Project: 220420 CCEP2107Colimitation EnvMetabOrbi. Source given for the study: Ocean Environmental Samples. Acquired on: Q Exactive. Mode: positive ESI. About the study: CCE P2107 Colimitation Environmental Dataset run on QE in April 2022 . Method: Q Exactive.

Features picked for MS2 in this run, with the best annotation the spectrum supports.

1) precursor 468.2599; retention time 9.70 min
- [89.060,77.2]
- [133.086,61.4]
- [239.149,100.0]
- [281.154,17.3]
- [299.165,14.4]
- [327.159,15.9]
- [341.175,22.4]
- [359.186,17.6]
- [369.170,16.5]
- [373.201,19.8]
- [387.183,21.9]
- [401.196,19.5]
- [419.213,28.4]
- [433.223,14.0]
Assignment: Fragment formulas: 239.149 C10H23O6+, 89.060 C4H9O2+. C24H38NO8+; most likely C24H34O8 as [M+NH4]+. No structure assigned. Confidence 0.98.

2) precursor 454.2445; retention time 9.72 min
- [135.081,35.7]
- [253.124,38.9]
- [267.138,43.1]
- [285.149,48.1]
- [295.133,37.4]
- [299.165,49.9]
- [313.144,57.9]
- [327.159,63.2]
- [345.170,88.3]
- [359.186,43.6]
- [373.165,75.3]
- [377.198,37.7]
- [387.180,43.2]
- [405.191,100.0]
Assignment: C23H36NO8+; most likely C23H32O8 as [M+NH4]+. No structure assigned. Confidence 0.97.

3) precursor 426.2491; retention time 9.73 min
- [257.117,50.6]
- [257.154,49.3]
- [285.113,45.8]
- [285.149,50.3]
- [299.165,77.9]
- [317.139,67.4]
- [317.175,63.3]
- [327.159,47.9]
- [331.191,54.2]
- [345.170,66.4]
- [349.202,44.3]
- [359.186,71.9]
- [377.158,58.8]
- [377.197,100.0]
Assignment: C22H36NO7+; most likely C22H32O7 as [M+NH4]+. No structure assigned. Confidence 0.97.

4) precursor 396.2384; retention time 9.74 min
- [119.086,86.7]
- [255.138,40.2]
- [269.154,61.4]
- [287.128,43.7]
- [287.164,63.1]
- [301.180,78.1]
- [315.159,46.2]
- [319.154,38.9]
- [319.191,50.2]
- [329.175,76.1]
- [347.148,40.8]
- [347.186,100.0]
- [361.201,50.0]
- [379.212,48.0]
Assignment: Assigned ions: 347.186 C20H27O5+, 329.175 C20H25O4+, 301.180 C19H25O3+, 287.164 C18H23O3+, 269.154 C18H21O2+, 119.086 C9H11+. C21H34NO6+; most likely C21H30O6 as [M+NH4]+. No structure assigned. Confidence 0.99.

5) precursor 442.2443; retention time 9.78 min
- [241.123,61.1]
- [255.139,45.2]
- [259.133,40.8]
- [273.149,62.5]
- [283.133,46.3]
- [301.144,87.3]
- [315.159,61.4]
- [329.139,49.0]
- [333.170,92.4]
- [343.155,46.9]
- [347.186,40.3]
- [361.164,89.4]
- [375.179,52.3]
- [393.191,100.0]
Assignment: Fragment formulas: 393.191 C21H29O7+, 333.170 C19H25O5+. C22H36NO8+; most likely C22H32O8 as [M+NH4]+. No structure assigned. Confidence 0.96.

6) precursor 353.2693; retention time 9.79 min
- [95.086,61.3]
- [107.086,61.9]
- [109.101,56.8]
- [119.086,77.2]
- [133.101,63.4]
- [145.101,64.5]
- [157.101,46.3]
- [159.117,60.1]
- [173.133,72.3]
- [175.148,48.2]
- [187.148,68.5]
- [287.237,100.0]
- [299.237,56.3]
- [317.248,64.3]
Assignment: C21H37O4+; most likely C21H36O4 as [M+H]+. No structure assigned. Confidence 0.93.

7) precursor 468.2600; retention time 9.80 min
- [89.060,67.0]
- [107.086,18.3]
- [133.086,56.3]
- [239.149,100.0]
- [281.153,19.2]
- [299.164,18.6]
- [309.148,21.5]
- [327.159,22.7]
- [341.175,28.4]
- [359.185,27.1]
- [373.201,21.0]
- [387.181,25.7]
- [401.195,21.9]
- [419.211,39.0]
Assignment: C24H38NO8+; most likely C24H34O8 as [M+NH4]+. No structure assigned. Confidence 0.98.

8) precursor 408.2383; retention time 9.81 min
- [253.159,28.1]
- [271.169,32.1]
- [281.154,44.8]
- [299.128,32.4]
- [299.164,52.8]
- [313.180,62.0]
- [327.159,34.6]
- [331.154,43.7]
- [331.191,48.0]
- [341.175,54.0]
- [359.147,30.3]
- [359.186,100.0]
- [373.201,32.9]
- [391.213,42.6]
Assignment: C22H34NO6+; most likely C22H30O6 as [M+NH4]+. No structure assigned. Confidence 0.98.

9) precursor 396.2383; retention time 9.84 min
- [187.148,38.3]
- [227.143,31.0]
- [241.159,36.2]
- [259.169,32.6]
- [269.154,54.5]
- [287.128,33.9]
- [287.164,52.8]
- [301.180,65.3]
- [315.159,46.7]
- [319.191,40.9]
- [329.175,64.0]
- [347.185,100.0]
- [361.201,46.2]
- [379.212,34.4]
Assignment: Fragments: 347.185 C20H27O5+, 301.180 C19H25O3+. C21H34NO6+; most likely C21H30O6 as [M+NH4]+. No structure assigned. Confidence 0.97.

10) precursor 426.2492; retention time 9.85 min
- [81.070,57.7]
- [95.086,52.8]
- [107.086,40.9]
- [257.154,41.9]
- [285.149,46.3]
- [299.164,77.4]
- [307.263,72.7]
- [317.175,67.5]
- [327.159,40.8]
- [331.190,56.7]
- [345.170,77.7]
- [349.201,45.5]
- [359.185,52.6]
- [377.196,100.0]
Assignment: C22H36NO7+; most likely C22H32O7 as [M+NH4]+. No structure assigned. Confidence 0.98.

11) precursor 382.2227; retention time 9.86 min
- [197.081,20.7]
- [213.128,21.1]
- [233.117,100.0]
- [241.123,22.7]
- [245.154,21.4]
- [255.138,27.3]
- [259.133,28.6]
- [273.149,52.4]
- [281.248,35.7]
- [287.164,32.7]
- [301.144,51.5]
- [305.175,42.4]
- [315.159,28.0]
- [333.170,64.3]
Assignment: C20H32NO6+; most likely C20H28O6 as [M+NH4]+. No structure assigned. Confidence 0.97.

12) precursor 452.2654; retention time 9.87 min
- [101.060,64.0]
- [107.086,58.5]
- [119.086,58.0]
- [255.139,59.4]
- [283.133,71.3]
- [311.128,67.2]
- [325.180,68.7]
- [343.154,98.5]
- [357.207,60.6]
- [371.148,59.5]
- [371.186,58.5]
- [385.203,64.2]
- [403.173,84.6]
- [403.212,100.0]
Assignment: C24H38NO7+; most likely C24H34O7 as [M+NH4]+. No structure assigned. Confidence 0.97.
